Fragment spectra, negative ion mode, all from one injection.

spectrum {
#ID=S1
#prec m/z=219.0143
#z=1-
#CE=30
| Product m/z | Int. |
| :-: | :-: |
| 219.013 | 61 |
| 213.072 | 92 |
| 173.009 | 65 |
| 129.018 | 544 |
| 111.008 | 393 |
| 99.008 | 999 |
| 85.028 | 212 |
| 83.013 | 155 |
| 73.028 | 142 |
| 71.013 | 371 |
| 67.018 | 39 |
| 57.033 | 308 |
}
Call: Ion formula C7H7O8-; adduct and structure open. Estimated probability 0.99. It comes off at 77 s.

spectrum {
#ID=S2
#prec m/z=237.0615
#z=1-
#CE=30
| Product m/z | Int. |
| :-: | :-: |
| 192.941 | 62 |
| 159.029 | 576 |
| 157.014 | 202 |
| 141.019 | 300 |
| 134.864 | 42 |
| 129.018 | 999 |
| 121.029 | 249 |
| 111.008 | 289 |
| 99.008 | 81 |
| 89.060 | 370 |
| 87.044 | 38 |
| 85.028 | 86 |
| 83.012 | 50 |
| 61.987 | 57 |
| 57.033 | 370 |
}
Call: Ion formula C8H13O8-; adduct and structure open. Estimated probability 1.00. It comes off at 102 s.

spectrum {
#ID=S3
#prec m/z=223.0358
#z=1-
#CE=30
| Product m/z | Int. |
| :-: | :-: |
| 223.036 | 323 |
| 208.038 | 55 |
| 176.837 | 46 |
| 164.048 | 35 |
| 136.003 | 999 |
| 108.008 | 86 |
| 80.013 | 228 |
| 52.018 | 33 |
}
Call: Ion formula probably C9H7N2O5-. Estimated probability 0.55. It comes off at 107 s.

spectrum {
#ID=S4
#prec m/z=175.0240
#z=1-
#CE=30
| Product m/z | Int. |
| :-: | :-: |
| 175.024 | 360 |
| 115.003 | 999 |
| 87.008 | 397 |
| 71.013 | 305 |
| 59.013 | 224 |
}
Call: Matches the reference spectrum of Ascorbic acid. Formula C6H8O6, ion [M-H]-, structure C1(=O)OC(C(O)CO)C(O)=C1O. The isomer OCC(O)c1oc(O)c(O)c1O fits about as well. (Organoheterocyclic compounds / Dihydrofurans). It comes off at 83 s.

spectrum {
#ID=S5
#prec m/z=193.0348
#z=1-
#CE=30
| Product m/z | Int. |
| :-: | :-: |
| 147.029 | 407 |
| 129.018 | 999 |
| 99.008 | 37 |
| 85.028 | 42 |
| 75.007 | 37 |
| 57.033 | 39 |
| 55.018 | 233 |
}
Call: Ion formula C6H9O7-; adduct and structure open. Estimated probability 1.00. It comes off at 116 s.

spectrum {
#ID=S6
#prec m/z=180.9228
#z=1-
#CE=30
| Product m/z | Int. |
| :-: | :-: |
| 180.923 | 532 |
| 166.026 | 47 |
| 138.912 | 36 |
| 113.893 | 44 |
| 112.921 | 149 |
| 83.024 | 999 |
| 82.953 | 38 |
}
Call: Unassigned. It comes off at 99 s.

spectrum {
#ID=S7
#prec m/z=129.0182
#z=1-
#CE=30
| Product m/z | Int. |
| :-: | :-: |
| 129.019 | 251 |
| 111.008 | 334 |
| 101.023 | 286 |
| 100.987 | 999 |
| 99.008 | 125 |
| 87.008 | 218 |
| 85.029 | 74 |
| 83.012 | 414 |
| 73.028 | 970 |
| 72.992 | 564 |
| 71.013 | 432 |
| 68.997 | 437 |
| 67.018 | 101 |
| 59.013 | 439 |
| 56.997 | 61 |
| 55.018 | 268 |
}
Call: Ion formula C5H5O4-; adduct and structure open. Estimated probability 0.92. It comes off at 85 s.

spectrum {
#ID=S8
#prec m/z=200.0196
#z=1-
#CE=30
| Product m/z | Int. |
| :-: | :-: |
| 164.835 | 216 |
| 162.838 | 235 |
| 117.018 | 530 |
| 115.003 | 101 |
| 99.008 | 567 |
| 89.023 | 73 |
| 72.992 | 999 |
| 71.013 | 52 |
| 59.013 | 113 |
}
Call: C7H6NO6- fits the precursor and fragments; [M-H]- of C7H7NO6. Structure not assigned. It comes off at 70 s.

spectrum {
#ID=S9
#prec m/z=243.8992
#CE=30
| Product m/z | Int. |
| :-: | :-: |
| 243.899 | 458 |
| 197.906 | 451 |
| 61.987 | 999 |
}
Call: No annotation. It comes off at 140 s.

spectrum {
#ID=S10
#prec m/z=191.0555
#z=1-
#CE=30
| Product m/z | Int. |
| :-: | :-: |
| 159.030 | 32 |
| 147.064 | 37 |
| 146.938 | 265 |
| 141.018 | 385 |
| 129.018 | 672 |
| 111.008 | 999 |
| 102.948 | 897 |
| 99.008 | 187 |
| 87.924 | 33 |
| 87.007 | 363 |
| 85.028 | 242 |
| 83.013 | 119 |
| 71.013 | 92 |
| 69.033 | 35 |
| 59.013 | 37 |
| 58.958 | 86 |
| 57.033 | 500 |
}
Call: Ion formula C7H11O6-; adduct and structure open. Estimated probability 1.00. It comes off at 112 s.

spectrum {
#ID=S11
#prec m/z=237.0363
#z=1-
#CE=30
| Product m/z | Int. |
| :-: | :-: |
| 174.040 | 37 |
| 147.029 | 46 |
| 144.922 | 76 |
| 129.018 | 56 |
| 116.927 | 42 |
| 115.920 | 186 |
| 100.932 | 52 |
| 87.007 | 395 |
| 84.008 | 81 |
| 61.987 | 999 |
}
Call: Ion formula C6H9N2O8-; adduct and structure open. Class: Organooxygen compounds. Estimated probability 0.96. It comes off at 134 s.

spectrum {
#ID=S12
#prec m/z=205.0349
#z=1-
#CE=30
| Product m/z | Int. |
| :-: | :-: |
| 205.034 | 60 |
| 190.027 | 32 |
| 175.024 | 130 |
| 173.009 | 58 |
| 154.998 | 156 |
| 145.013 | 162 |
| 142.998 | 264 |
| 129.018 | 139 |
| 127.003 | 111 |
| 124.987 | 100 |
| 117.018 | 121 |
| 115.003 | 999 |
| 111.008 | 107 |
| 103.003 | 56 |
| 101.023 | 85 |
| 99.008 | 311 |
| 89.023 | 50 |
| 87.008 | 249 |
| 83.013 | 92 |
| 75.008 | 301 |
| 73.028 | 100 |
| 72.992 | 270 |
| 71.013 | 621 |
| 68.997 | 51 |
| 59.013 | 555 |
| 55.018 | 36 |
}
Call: Ion formula C7H9O7-; adduct and structure open. Estimated probability 1.00. It comes off at 83 s.

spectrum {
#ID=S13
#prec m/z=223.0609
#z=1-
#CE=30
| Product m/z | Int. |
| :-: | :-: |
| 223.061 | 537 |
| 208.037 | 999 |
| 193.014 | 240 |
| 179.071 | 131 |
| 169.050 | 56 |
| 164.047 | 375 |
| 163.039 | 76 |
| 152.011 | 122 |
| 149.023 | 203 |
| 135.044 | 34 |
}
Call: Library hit: Sinapic acid; C11H12O5; [M-H]-; COc1cc(C=CC(=O)O)cc(OC)c1O. Class: Phenylpropanoids and polyketides > Cinnamic acids and derivatives. It comes off at 76 s.

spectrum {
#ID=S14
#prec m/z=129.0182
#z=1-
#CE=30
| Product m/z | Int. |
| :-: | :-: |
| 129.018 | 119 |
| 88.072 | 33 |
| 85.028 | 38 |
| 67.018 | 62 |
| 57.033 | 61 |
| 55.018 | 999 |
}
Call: Ion formula C5H5O4-; adduct and structure open. Estimated probability 0.99. It comes off at 113 s.

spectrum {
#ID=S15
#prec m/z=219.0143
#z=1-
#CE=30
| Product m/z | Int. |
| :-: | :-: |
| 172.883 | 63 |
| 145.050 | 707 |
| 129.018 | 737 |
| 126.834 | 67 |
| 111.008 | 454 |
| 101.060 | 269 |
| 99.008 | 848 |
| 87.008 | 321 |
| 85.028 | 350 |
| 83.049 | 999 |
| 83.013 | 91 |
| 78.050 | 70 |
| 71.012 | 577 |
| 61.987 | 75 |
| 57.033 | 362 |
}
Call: Ion formula probably C7H7O8-. Estimated probability 0.62. It comes off at 114 s.

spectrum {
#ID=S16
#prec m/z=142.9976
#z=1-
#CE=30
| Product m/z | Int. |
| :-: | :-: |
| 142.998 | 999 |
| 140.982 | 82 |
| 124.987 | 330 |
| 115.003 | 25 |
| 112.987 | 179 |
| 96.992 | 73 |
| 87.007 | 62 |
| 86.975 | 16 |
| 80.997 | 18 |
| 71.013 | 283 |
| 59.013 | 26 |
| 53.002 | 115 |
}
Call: Ion formula C5H3O5-; adduct and structure open. Estimated probability 1.00. It comes off at 86 s.

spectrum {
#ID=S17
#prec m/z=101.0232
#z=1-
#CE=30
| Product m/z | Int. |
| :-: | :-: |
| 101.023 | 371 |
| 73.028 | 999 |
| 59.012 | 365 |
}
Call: Ion formula C4H5O3-; adduct and structure open. Estimated probability 0.91. It comes off at 90 s.

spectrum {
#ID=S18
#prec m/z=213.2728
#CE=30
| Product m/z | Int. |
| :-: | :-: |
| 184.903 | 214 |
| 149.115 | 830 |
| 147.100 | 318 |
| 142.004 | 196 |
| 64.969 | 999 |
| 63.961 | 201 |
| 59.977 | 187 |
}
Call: No confident match or formula. It comes off at 123 s.

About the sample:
Sample origin: Arabidopsis thaliana
Instrument: Thermo Q Exactive HF hybrid Orbitrap
Method: HILIC amide, negative mode
Material: plant tissue
Dataset: Arabidopsis Nit1 knockout metabolomics
